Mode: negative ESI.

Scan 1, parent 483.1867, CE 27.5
[59.0138/0.101 = C2H3O2-,71.0138/0.065 = C3H3O2-,85.0295/0.037 = C4H5O2-,101.0242/0.058 = C4H5O3-,111.0087/0.042 = C5H3O3-,123.0088/0.127,125.0246/0.165 = C6H5O3-,139.0038/0.070,140.0117/0.062 = C6H4O4-•,151.0038/0.082,168.0065/0.105 = C7H4O5-•,169.0142/0.178 = C7H5O5-,211.0247/0.038 = C9H7O6-,271.0468/0.044 = C11H11O8-,277.1665/0.038 = C13H25O6-,321.1348/0.098 = C17H21O6-,423.2238/0.048,483.1868/1.000 = C23H31O11- (precursor)]
Assignment: C23H31O11-; most likely C23H32O11 as [M-H]-. No structure assigned. (p = 0.98).
Ranked candidates for C23H32O11 [M-H]-: CC(C)(O)C1CC=C(COC2OC(COC(=O)c3cc(O)c(O)c(O)c3)C(O)C(O)C2O)CC1: 10% | CC1(C)OC2(C)CCC1CC2OC1OC(COC(=O)c2cc(O)c(O)c(O)c2)C(O)C(O)C1O: 6% | something else: 84%

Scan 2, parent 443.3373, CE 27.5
[307.3004/0.971 = C21H39O-,308.3038/0.112,351.2902/0.443 = C22H39O3- loss of C3H8O3,352.2938/0.058,369.3006/1.000 = C22H41O4- loss of C3H6O2,370.3042/0.130,443.3375/0.495 = C25H47O6- (precursor)]
Assignment: Composition C25H47O6-; not identified further. (p = 1.00).

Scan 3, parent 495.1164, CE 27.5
[59.0138/0.134 = C2H3O2-,107.0141/0.098,109.0297/0.069 = C6H5O2-,123.0090/0.090,125.0245/0.698 = C6H5O3-,137.0244/0.077 = C7H5O3-,137.0609/0.282 = C8H9O2-,151.0039/0.142,169.0143/1.000 = C7H5O5-,170.0180/0.073,178.9985/0.074,181.0507/0.783 = C9H9O4-,313.0560/0.198 = C13H13O9-,317.0316/0.140 = C15H9O8-,318.0324/0.135,319.0356/0.285,343.1041/0.157 = C15H19O9-,495.1162/0.810 = C22H23O13- (precursor)]
Assignment: C22H23O13-; most likely C22H24O13 as [M-H]-. No structure assigned. (p = 0.98).

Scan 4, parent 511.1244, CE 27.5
[109.0295/0.338 = C6H5O2-,111.0451/0.088 = C6H7O2-,123.0089/0.117,125.0245/0.340 = C6H5O3-,138.0323/0.089,139.0402/0.289 = C7H7O3-,167.0348/0.107 = C8H7O4-,177.0194/0.431 = C9H5O4-,189.0193/0.592,190.0261/0.093,216.0065/0.126,217.0141/0.893,231.0291/0.116,357.0616/1.000 = C18H13O8-,371.0770/0.886 = C19H15O8-,372.0794/0.096,448.0979/0.103,511.1199/0.436 = C26H23O11- (precursor)]
Assignment: C26H23O11-; most likely C26H24O11 as [M-H]-. No structure assigned. (p = 0.99).

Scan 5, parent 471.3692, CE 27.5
[335.3318/0.888 = C23H43O-,336.3348/0.117,379.3217/0.379 = C24H43O3- loss of C3H8O3,380.3261/0.056,397.3319/1.000 = C24H45O4- loss of C3H6O2,398.3349/0.108,471.3688/0.542 = C27H51O6- (precursor)]
Assignment: Composition C27H51O6-; not identified further. (p = 1.00).

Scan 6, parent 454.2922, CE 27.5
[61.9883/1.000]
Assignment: Unassigned.

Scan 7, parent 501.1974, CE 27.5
[59.0138/0.069 = C2H3O2-,71.0137/0.055 = C3H3O2-,75.0088/0.056 = C2H3O3-,85.0295/0.056 = C4H5O2-,101.0245/0.038 = C4H5O3-,107.0140/0.070,123.0088/0.105,125.0244/0.348 = C6H5O3-,139.0038/0.034,151.0038/0.063,167.0349/0.082 = C8H7O4-,169.0142/0.595 = C7H5O5-,177.0402/0.201 = C6H9O6-,211.0245/0.064 = C9H7O6-,271.0466/0.047 = C11H11O8-,329.0526/0.079 = C13H13O10-,483.1521/0.039,501.2005/1.000 = C23H33O12- (precursor)]
Assignment: C23H33O12-; most likely C23H34O12 as [M-H]-. No structure assigned. (p = 0.95).

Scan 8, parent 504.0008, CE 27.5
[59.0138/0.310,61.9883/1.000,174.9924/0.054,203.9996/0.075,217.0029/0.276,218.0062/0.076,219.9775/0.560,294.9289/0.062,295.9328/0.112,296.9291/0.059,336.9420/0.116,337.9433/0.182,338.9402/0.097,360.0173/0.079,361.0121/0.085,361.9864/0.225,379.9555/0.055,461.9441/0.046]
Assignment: No confident match or formula.

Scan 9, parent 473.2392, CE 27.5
[59.0138/1.000 = C2H3O2-,71.0138/0.050 = C3H3O2-,85.0295/0.036,101.0245/0.037,107.0138/0.034,113.0246/0.035,123.0089/0.155,125.0245/0.136 = C6H5O3-,139.0036/0.054,140.0122/0.036,151.0037/0.102,168.0063/0.038,169.0142/0.146 = C7H5O5-]
Assignment: Best ion formula, uncertain: C23H37O10-. (p = 0.51).

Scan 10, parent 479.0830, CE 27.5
[59.0138/0.074 = C2H3O2-,107.0139/0.058,125.0245/0.043 = C6H5O3-,137.0244/0.098 = C7H5O3-,151.0036/0.278,152.0117/0.057,169.0142/0.048 = C7H5O5-,178.9986/0.239,214.0271/0.068,242.0217/0.056,259.0249/0.059 = C13H7O6-,270.0172/0.061,271.0245/0.346,287.0197/0.203,287.1496/0.086,316.0222/0.931 = C15H8O8-•,317.0295/0.510,479.0820/1.000 = C21H19O13- (precursor)]
Assignment: Myricetin-3-O-galactoside, O=c1c(OC2OC(CO)C(O)C(O)C2O)c(-c2cc(O)c(O)c(O)c2)oc2cc(O)cc(O)c12 or a close isomer (C21H20O13, [M-H]-). Likely class: Flavonoids. (p = 0.98).
Ranked candidates for C21H20O13 [M-H]-: Myricetin-3-O-galactoside, O=c1c(OC2OC(CO)C(O)C(O)C2O)c(-c2cc(O)c(O)c(O)c2)oc2cc(O)cc(O)c12: 43% | something else: 57%

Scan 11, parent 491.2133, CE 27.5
[57.0345/0.050 = C3H5O-,59.0138/0.214 = C2H3O2-,71.0138/0.318 = C3H3O2-,72.9931/0.083 = C2HO3-,75.0087/0.252 = C2H3O3-,85.0295/0.317 = C4H5O2-,87.0088/0.112 = C3H3O3-,89.0246/0.072 = C3H5O3-,95.0140/0.074 = C5H3O2-,99.0089/0.138 = C4H3O3-,111.0814/0.071 = C7H11O-,113.0245/0.441 = C5H5O3-,165.1285/0.487 = C11H17O-,197.1552/0.082 = C12H21O2-,241.1441/0.110 = C13H21O4-,249.0615/0.368 = C9H13O8-,267.0720/1.000 = C9H15O9-,491.2131/0.713 = C22H35O12- (precursor)]
Assignment: Composition C22H35O12-; not identified further. (p = 1.00).

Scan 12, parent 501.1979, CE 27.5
[59.0138/0.097 = C2H3O2-,71.0138/0.071 = C3H3O2-,89.0244/0.034 = C3H5O3-,107.0138/0.067,111.0090/0.040 = C5H3O3-,123.0089/0.162,125.0245/0.354 = C6H5O3-,139.0038/0.075,140.0117/0.041,151.0036/0.090,168.0066/0.103 = C7H4O5-•,169.0142/0.465 = C7H5O5-,211.0247/0.412 = C9H7O6-,271.0459/0.572 = C11H11O8-,331.0672/0.073 = C13H15O10-,457.1707/0.166 = C21H29O11- loss of C2H4O,483.1865/0.057 = C23H31O11- loss of H2O,501.1984/1.000 = C23H33O12- (precursor)]
Assignment: Composition C23H33O12-; not identified further. (p = 1.00).

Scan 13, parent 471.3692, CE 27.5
[335.3318/0.984 = C23H43O-,336.3355/0.108,379.3217/0.461 = C24H43O3- loss of C3H8O3,380.3247/0.059,397.3322/1.000 = C24H45O4- loss of C3H6O2,398.3353/0.130,471.3690/0.543 = C27H51O6- (precursor)]
Assignment: Composition C27H51O6-; not identified further. (p = 1.00).

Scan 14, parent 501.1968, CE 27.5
[59.0138/0.076 = C2H3O2-,71.0139/0.067 = C3H3O2-,85.0295/0.027 = C4H5O2-,101.0245/0.038 = C4H5O3-,107.0141/0.055,111.0089/0.031 = C5H3O3-,113.0245/0.037 = C5H5O3-,123.0088/0.135,125.0245/0.205 = C6H5O3-,139.0037/0.056,140.0117/0.032 = C6H4O4-•,151.0037/0.109,168.0063/0.050 = C7H4O5-•,169.0142/0.272 = C7H5O5-,211.0247/0.045 = C9H7O6-,271.0461/0.042 = C11H11O8-,313.0566/0.027 = C13H13O9-,501.1970/1.000 = C23H33O12- (precursor)]
Assignment: C23H33O12-; most likely C23H34O12 as [M-H]-. No structure assigned. (p = 0.99).

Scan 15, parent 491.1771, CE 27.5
[59.0138/1.000 = C2H3O2-,61.9883/0.085,69.9319/0.077,71.0138/0.062 = C3H3O2-,87.0087/0.039,96.9601/0.042,101.0242/0.040 = C4H5O3-,125.0244/0.042 = C6H5O3-,135.0300/0.181 = C4H7O5-,225.1496/0.769 = C13H21O3-,226.1526/0.050,269.1389/0.229 = C14H21O5-,271.0238/0.040,285.0405/0.047,299.0189/0.049,313.0343/0.077,329.1602/0.194 = C16H25O7-,447.1863/0.158 = C20H31O11- loss of CO2]
Assignment: Composition C21H31O13-; not identified further. (p = 0.96).

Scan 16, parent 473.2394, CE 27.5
[59.0138/1.000 = C2H3O2-,71.0139/0.068 = C3H3O2-,85.0294/0.047 = C4H5O2-,101.0243/0.031,113.0246/0.047 = C5H5O3-,123.0088/0.082,125.0245/0.123 = C6H5O3-,139.0037/0.031,151.0036/0.070,169.0143/0.123 = C7H5O5-,267.0728/0.035]
Assignment: Best ion formula, uncertain: C23H37O10-. (p = 0.51).

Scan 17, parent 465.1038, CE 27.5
[59.0138/1.000 = C2H3O2-,61.9883/0.149,71.0138/0.356 = C3H3O2-,85.0294/0.096 = C4H5O2-,89.0245/0.410 = C3H5O3-,101.0244/0.202 = C4H5O3-,113.0244/0.175 = C5H5O3-,119.0350/0.190 = C4H7O4-,125.0245/0.703 = C6H5O3-,151.0035/0.170,153.0194/0.193 = C7H5O4-,177.0196/0.117 = C9H5O4-,178.9988/0.139,179.0560/0.150 = C6H11O6-,275.0555/0.104 = C14H11O6-,285.0406/0.399 = C15H9O6-,303.0508/0.512 = C15H11O7-,405.2124/0.336]
Assignment: Composition C21H21O12-; not identified further. Likely class: Flavonoids. (p = 1.00).

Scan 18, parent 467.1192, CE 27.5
[59.0138/0.079 = C2H3O2-,71.0140/0.094 = C3H3O2-,107.0139/0.145,108.0218/0.161 = C6H4O2-•,109.0298/0.144 = C6H5O2-,123.0088/0.174,123.0453/0.537 = C7H7O2-,125.0245/0.697 = C6H5O3-,138.0197/0.106,151.0036/0.150,152.0114/0.217 = C7H4O4-•,153.0196/0.113 = C7H5O4-,153.0557/0.614 = C8H9O3-,168.0059/0.074,169.0143/1.000 = C7H5O5-,313.0561/0.483 = C13H13O9-,315.0716/0.153 = C13H15O9-,423.0917/0.190]
Assignment: Composition C21H23O12-; not identified further. (p = 1.00).

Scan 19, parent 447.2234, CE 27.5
[59.0138/1.000 = C2H3O2-,71.0138/0.077 = C3H3O2-,89.0244/0.082 = C3H5O3-,101.0244/0.045 = C4H5O3-,119.0352/0.038,161.0454/0.038,387.2027/0.039,405.2124/0.056 = C19H33O9- loss of C2H2O]
Assignment: Composition C21H35O10-; not identified further. Likely class: Prenol lipids. (p = 1.00).

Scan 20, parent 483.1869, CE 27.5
[59.0139/0.026 = C2H3O2-,71.0139/0.037 = C3H3O2-,83.0137/0.014 = C4H3O2-,85.0295/0.030 = C4H5O2-,95.0138/0.018 = C5H3O2-,101.0245/0.025 = C4H5O3-,107.0139/0.032,111.0089/0.024 = C5H3O3-,123.0089/0.136,125.0245/0.153 = C6H5O3-,139.0038/0.054,140.0120/0.028 = C6H4O4-•,141.0196/0.015 = C6H5O4-,151.0037/0.111,168.0063/0.026 = C7H4O5-•,169.0142/0.186 = C7H5O5-,313.0573/0.016 = C13H13O9-,483.1870/1.000 = C23H31O11- (precursor)]
Assignment: C23H31O11-; most likely C23H32O11 as [M-H]-. No structure assigned. (p = 1.00).
Ranked candidates for C23H32O11 [M-H]-: CC(C)(O)C1CC=C(COC2OC(COC(=O)c3cc(O)c(O)c(O)c3)C(O)C(O)C2O)CC1: 10% | CC1(C)OC2(C)CCC1CC2OC1OC(COC(=O)c2cc(O)c(O)c(O)c2)C(O)C(O)C1O: 6% | something else: 84%

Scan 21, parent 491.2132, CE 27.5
[57.0344/0.061 = C3H5O-,59.0138/0.189 = C2H3O2-,71.0138/0.262 = C3H3O2-,72.9931/0.048 = C2HO3-,73.0295/0.051 = C3H5O2-,75.0087/0.262 = C2H3O3-,83.0139/0.045 = C4H3O2-,85.0295/0.352 = C4H5O2-,87.0088/0.083 = C3H3O3-,89.0244/0.039 = C3H5O3-,95.0138/0.048 = C5H3O2-,99.0088/0.100 = C4H3O3-,101.0244/0.061 = C4H5O3-,111.0090/0.047 = C5H3O3-,113.0245/0.301 = C5H5O3-,329.0681/0.038,373.2592/0.067,491.2135/1.000 = C22H35O12- (precursor)]
Assignment: Composition C22H35O12-; not identified further. (p = 1.00).

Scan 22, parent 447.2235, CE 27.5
[59.0138/1.000 = C2H3O2-,61.9883/0.444,71.0138/0.330 = C3H3O2-,73.0295/0.075 = C3H5O2-,85.0295/0.087 = C4H5O2-,87.0088/0.033,89.0244/0.278 = C3H5O3-,101.0244/0.177 = C4H5O3-,113.0244/0.157 = C5H5O3-,119.0349/0.125 = C4H7O4-,125.0244/0.128 = C6H5O3-,137.0972/0.033,143.0347/0.039,161.0454/0.158 = C6H9O5-,169.0141/0.074 = C7H5O5-,179.0562/0.085 = C6H11O6-,225.1496/0.123 = C13H21O3-,387.2023/0.186 = C19H31O8- loss of C2H4O2]
Assignment: Composition C21H35O10-; not identified further. Likely class: Prenol lipids. (p = 1.00).

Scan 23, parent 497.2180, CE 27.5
[59.0138/0.104 = C2H3O2-,96.9600/0.131,109.0295/0.105 = C6H5O2-,124.0165/0.068 = C6H4O3-•,125.0245/0.242 = C6H5O3-,137.0245/0.158 = C7H5O3-,138.0324/0.146 = C7H6O3-•,139.0402/0.103 = C7H7O3-,164.0116/0.065,165.0193/0.213 = C8H5O4-,167.0347/0.083 = C8H7O4-,219.0659/0.094 = C12H11O4-,221.0456/0.093 = C11H9O5-,317.1744/0.076,357.1700/0.075,371.1861/0.062 = C22H27O5-,453.2273/0.077,497.2165/1.000 = C28H33O8- (precursor)]
Assignment: C28H33O8-; most likely C28H34O8 as [M-H]-. No structure assigned. (p = 0.97).

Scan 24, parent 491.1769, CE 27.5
[59.0138/1.000 = C2H3O2-,61.9882/0.053,71.0139/0.058 = C3H3O2-,73.0296/0.037,75.0087/0.044 = C2H3O3-,96.9601/0.068,125.0247/0.043 = C6H5O3-,135.0301/0.140 = C4H7O5-,169.0144/0.034,209.1170/0.039,225.1131/0.049 = C12H17O4-,225.1496/0.722 = C13H21O3-,226.1525/0.054,227.1279/0.053,269.1390/0.220 = C14H21O5-,329.1607/0.235 = C16H25O7-,387.1655/0.041 = C18H27O9-,447.1879/0.150 = C20H31O11- loss of CO2]
Assignment: Composition C21H31O13-; not identified further. (p = 0.96).

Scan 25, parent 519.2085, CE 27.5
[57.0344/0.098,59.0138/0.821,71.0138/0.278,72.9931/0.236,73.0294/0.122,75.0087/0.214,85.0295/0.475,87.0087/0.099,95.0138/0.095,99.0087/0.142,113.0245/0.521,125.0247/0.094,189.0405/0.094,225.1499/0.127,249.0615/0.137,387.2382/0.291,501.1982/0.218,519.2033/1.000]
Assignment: No confident match or formula.

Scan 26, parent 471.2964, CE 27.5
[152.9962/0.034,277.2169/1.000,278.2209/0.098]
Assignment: Not annotated.

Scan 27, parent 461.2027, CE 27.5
[59.0138/0.824 = C2H3O2-,61.9882/0.112,71.0138/0.073 = C3H3O2-,93.0345/0.081 = C6H5O-,125.0245/0.068 = C6H5O3-,151.0036/0.067,173.0454/0.254 = C7H9O5-,191.0558/0.066 = C7H11O6-,209.1179/0.064 = C12H17O3-,227.1286/0.340 = C12H19O4-,259.0258/0.117,269.1392/0.081 = C14H21O5-,287.0199/0.104,287.1499/1.000 = C14H23O6-,288.1537/0.061,315.0144/0.282,316.0208/0.064,461.2018/0.339 = C21H33O11- (precursor)]
Assignment: Composition C21H33O11-; not identified further. (p = 0.98).

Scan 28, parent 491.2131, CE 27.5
[57.0344/0.037,59.0138/0.101 = C2H3O2-,71.0138/0.119 = C3H3O2-,85.0295/0.136 = C4H5O2-,87.0087/0.052 = C3H3O3-,111.0817/0.037,113.0246/0.161 = C5H5O3-,165.1284/0.271 = C11H17O-,183.1389/1.000 = C11H19O2-,184.1420/0.046,209.1181/0.044 = C12H17O3-,227.1289/0.111 = C12H19O4-,263.0774/0.069 = C10H15O8-,281.0873/0.152 = C10H17O9-,301.1663/0.059 = C15H25O6-,373.2592/0.267,459.1881/0.073 = C21H31O11- loss of CH4O,491.2146/0.722 = C22H35O12- (precursor)]
Assignment: Composition C22H35O12-; not identified further. (p = 1.00).

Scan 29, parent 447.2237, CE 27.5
[59.0138/1.000 = C2H3O2-,61.9883/0.106,71.0138/0.206 = C3H3O2-,85.0294/0.055 = C4H5O2-,89.0244/0.174 = C3H5O3-,101.0245/0.121 = C4H5O3-,113.0245/0.087 = C5H5O3-,116.9286/0.094,119.0349/0.076 = C4H7O4-,125.0243/0.082 = C6H5O3-,161.0457/0.086 = C6H9O5-,169.0134/0.036,179.0560/0.061 = C6H11O6-,387.2021/0.148 = C19H31O8- loss of C2H4O2]
Assignment: Composition C21H35O10-; not identified further. Likely class: Prenol lipids. (p = 1.00).

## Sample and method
Organism listed for the study: Calliandra haematocephala
Mass spectrometer: Q Exactive
Data set: Reference metabolome of Calliandra haematocephala, several tissues, redundant spectra removed
